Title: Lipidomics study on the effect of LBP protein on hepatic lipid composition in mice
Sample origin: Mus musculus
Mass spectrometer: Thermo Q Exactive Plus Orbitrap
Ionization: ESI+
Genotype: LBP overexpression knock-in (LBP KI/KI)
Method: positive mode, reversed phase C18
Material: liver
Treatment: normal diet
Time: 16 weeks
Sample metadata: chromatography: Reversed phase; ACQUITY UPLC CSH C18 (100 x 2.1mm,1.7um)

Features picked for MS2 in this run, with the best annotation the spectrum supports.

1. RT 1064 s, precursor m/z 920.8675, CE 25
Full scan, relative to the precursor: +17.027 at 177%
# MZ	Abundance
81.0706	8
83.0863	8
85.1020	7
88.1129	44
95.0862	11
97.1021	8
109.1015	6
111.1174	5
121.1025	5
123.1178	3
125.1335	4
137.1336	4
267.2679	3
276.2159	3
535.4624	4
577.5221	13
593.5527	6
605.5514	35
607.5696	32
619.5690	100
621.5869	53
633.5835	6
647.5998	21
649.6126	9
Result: The ion is C58H114NO6+. Likely class: Glycerolipids. Estimated probability 0.99.
Peaks:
- 81.0706: C6H9+
- 83.0863: C6H11+
- 85.1020: C6H13+
- 95.0862: C7H11+
- 97.1021: C7H13+
- 109.1015: C8H13+
- 111.1174: C8H15+
- 121.1025: C9H13+
- 137.1336: C10H17+
- 577.5221: C37H69O4+
- 607.5696: C39H75O4+
- 619.5690: C40H75O4+
- 621.5869: C40H77O4+

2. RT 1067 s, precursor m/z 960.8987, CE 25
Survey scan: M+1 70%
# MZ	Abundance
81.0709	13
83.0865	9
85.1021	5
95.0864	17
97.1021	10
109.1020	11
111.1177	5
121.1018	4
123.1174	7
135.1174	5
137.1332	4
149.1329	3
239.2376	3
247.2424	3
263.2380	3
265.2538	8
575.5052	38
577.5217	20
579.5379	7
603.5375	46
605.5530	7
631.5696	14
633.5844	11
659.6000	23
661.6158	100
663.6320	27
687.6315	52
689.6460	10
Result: triacylglycerol; TG 58:2; C61H114O6; [M+NH4]+.
Peaks:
- 81.0709: C6H9+
- 83.0865: C6H11+
- 85.1021: C6H13+
- 95.0864: C7H11+
- 97.1021: C7H13+
- 109.1020: C8H13+
- 111.1177: C8H15+
- 121.1018: C9H13+
- 123.1174: C9H15+
- 135.1174: C10H15+
- 137.1332: C10H17+
- 265.2538: C18H33O+
- 577.5217: C37H69O4+
- 579.5379: C37H71O4+
- 603.5375: C39H71O4+
- 605.5530: C39H73O4+
- 631.5696: C41H75O4+
- 633.5844: C41H77O4+
- 661.6158: C43H81O4+
- 663.6320: C43H83O4+

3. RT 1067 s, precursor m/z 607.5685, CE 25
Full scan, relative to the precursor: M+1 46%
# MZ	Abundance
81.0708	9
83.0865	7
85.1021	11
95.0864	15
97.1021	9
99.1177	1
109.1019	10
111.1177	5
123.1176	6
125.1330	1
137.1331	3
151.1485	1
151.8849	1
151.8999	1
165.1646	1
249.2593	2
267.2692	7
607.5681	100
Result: The ion is C39H75O4+. Likely class: Glycerolipids. Estimated probability 1.00.
Peaks:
- 81.0708: C6H9+
- 83.0865: C6H11+
- 85.1021: C6H13+
- 95.0864: C7H11+
- 97.1021: C7H13+
- 99.1177: C7H15+
- 109.1019: C8H13+
- 111.1177: C8H15+
- 123.1176: C9H15+
- 125.1330: C9H17+
- 137.1331: C10H17+
- 151.1485: C11H19+
- 165.1646: C12H21+
- 249.2593: C18H33+
- 607.5681: C39H75O4+ (precursor)

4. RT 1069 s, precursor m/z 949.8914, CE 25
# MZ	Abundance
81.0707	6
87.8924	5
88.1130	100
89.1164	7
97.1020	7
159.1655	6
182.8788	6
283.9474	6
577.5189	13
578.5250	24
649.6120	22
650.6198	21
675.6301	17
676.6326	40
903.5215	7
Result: The ion is C59H117N2O6+. Another ion of the same compound would help confirm this. Estimated probability 0.98.
Peaks:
- 81.0707: C6H9+
- 88.1130: C5H14N+
- 97.1020: C7H13+
- 577.5189: C32H69N2O6+
- 675.6301: C39H83N2O6+

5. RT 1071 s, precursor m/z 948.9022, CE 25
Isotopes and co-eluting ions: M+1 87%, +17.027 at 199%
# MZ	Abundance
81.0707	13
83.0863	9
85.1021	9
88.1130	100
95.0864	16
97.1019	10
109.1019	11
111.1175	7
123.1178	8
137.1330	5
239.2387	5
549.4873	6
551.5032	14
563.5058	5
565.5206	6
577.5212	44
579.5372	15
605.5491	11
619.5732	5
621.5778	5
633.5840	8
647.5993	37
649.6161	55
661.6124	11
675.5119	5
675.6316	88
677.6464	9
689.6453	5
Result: The ion is C60H118NO6+. Likely class: Glycerolipids. Estimated probability 0.99.
Peaks:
- 81.0707: C6H9+
- 83.0863: C6H11+
- 85.1021: C6H13+
- 95.0864: C7H11+
- 97.1019: C7H13+
- 109.1019: C8H13+
- 111.1175: C8H15+
- 123.1178: C9H15+
- 137.1330: C10H17+
- 239.2387: C16H31O+
- 563.5058: C36H67O4+
- 579.5372: C37H71O4+
- 619.5732: C40H75O4+
- 649.6161: C42H81O4+
- 675.6316: C44H83O4+
